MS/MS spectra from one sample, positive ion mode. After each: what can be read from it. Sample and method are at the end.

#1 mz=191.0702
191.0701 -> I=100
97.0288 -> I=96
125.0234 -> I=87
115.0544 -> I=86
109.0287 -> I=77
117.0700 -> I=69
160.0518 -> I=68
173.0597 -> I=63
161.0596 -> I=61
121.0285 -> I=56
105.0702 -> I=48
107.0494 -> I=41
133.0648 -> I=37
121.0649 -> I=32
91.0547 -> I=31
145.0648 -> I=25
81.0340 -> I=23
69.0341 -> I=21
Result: Ion formula C11H11O3+; adduct and structure open. Elutes at 0.4 min.
Peaks:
69.0341 = C4H5O+
81.0340 = C5H5O+
91.0547 = C7H7+
97.0288 = C5H5O2+ loss of C6H6O
105.0702 = C8H9+ loss of C3H2O3
107.0494 = C7H7O+ loss of C4H4O2
109.0287 = C6H5O2+ loss of C5H6O
115.0544 = C9H7+ loss of C2H4O3
117.0700 = C9H9+ loss of C2H2O3
121.0285 = C7H5O2+ loss of C4H6O
121.0649 = C8H9O+ loss of C3H2O2
125.0234 = C6H5O3+ loss of C5H6
133.0648 = C9H9O+ loss of C2H2O2
145.0648 = C10H9O+ loss of CH2O2
160.0518 = C10H8O2+•
161.0596 = C10H9O2+ loss of CH2O
173.0597 = C11H9O2+ loss of H2O
191.0701 = precursor

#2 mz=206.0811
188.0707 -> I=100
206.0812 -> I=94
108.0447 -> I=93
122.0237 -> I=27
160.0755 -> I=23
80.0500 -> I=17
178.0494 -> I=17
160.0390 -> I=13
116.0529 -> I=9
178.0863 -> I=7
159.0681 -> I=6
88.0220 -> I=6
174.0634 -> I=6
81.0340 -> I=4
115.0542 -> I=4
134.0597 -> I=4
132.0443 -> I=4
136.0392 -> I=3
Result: Ion formula C11H12NO3+; adduct and structure open. Elutes at 0.5 min.
Peaks:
80.0500 = C5H6N+
81.0340 = C5H5O+
108.0447 = C6H6NO+ loss of C5H6O2
115.0542 = C9H7+ loss of C2H5NO3
122.0237 = C6H4NO2+ loss of C5H8O
134.0597 = C8H8NO+ loss of C3H4O2
160.0390 = C9H6NO2+ loss of C2H6O
160.0755 = C10H10NO+ loss of CH2O2
178.0494 = C9H8NO3+ loss of C2H4
178.0863 = C10H12NO2+ loss of CO
188.0707 = C11H10NO2+ loss of H2O
206.0812 = precursor

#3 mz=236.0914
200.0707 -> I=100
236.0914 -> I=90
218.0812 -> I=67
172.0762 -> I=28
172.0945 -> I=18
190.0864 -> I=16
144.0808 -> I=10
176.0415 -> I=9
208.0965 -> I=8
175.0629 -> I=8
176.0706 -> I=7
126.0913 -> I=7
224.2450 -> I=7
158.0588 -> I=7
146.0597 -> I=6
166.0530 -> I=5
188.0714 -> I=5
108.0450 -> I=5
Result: Ion formula C12H14NO4+; adduct and structure open. Elutes at 0.4 min.
Peaks:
108.0450 = C6H6NO+
144.0808 = C10H10N+ loss of C2H4O4
146.0597 = C9H8NO+ loss of C3H6O3
172.0762 = C11H10NO+ loss of CH2O2 + H2O
176.0706 = C10H10NO2+ loss of C2H4O2
188.0714 = C11H10NO2+ loss of CH4O2
190.0864 = C11H12NO2+ loss of CH2O2
200.0707 = C12H10NO2+ loss of 2 H2O
208.0965 = C11H14NO3+ loss of CO
218.0812 = C12H12NO3+ loss of H2O
236.0914 = precursor

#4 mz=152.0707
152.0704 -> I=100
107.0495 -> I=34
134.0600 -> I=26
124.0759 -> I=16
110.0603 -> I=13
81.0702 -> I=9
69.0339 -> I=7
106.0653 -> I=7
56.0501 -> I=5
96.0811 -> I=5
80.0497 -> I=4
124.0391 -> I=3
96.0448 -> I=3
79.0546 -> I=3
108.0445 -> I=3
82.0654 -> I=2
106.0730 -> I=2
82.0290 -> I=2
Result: Ion formula C8H10NO2+; adduct and structure open. Elutes at 0.4 min.
Peaks:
56.0501 = C3H6N+ loss of C5H4O2
69.0339 = C4H5O+ loss of C4H5NO
79.0546 = C6H7+ loss of C2H3NO2
80.0497 = C5H6N+ loss of C3H4O2
81.0702 = C6H9+ loss of C2HNO2
82.0290 = C4H4NO+ loss of C4H6O
82.0654 = C5H8N+ loss of C3H2O2
96.0448 = C5H6NO+ loss of C3H4O
96.0811 = C6H10N+ loss of C2O2
106.0653 = C7H8N+ loss of CH2O2
107.0495 = C7H7O+ loss of CH3NO
108.0445 = C6H6NO+ loss of C2H4O
110.0603 = C6H8NO+ loss of C2H2O
124.0391 = C6H6NO2+ loss of C2H4
124.0759 = C7H10NO+ loss of CO
134.0600 = C8H8NO+ loss of H2O
152.0704 = precursor

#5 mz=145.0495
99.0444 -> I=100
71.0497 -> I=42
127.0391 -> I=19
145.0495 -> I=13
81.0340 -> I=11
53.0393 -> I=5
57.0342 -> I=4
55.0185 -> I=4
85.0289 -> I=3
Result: Ion formula C6H9O4+; adduct and structure open. May be an in-source fragment. Elutes at 0.4 min.
Peaks:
53.0393 = C4H5+ loss of C2H4O4
55.0185 = C3H3O+ loss of C3H6O3
57.0342 = C3H5O+ loss of C3H4O3
71.0497 = C4H7O+ loss of C2H2O3
81.0340 = C5H5O+ loss of CH2O2 + H2O
99.0444 = C5H7O2+ loss of CH2O2
127.0391 = C6H7O3+ loss of H2O
145.0495 = precursor

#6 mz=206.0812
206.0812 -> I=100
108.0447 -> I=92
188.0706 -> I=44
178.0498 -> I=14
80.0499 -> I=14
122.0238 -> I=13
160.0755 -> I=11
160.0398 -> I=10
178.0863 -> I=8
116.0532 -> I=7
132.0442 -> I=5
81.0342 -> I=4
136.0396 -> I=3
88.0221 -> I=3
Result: Ion formula C11H12NO3+; adduct and structure open. Elutes at 0.4 min.
Peaks:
80.0499 = C5H6N+
81.0342 = C5H5O+
108.0447 = C6H6NO+ loss of C5H6O2
122.0238 = C6H4NO2+ loss of C5H8O
132.0442 = C8H6NO+ loss of C3H6O2
160.0398 = C9H6NO2+ loss of C2H6O
160.0755 = C10H10NO+ loss of CH2O2
178.0498 = C9H8NO3+ loss of C2H4
178.0863 = C10H12NO2+ loss of CO
188.0706 = C11H10NO2+ loss of H2O
206.0812 = precursor

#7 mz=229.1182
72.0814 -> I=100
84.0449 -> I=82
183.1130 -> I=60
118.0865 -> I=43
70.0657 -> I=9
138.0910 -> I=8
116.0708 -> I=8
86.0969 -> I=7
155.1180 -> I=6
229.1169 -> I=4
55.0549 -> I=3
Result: Ion formula C10H17N2O4+; adduct and structure open. Likely class: Carboxylic acids and derivatives. Elutes at 0.5 min.
Peaks:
70.0657 = C4H8N+
72.0814 = C4H10N+
84.0449 = C4H6NO+
86.0969 = C5H12N+
116.0708 = C5H10NO2+
118.0865 = C5H12NO2+
138.0910 = C8H12NO+ loss of C2H5NO3
155.1180 = C8H15N2O+ loss of C2H2O3
183.1130 = C9H15N2O2+ loss of CH2O2
229.1169 = precursor
Chance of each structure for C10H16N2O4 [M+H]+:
Pyroglutamylvaline, CC(C)C(NC(=O)C1CCC(=O)N1)C(=O)O: 0.29
3-(3,6-dioxo-5-propan-2-ylpiperazin-2-yl)propanoic acid, CC(C)C1NC(=O)C(CCC(=O)O)NC1=O: 0.07
not listed: 0.64

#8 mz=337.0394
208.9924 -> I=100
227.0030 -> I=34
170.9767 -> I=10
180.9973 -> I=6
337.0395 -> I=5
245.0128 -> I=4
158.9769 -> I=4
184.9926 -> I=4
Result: No confident match or formula. Elutes at 0.4 min.

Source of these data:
Organisms in the study include: Botrytis cinerea, Bacillus subtilis
Instrument: Q Exactive HF
Sample: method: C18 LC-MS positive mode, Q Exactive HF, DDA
Data set: Botrytis-Bacillus - Interaction
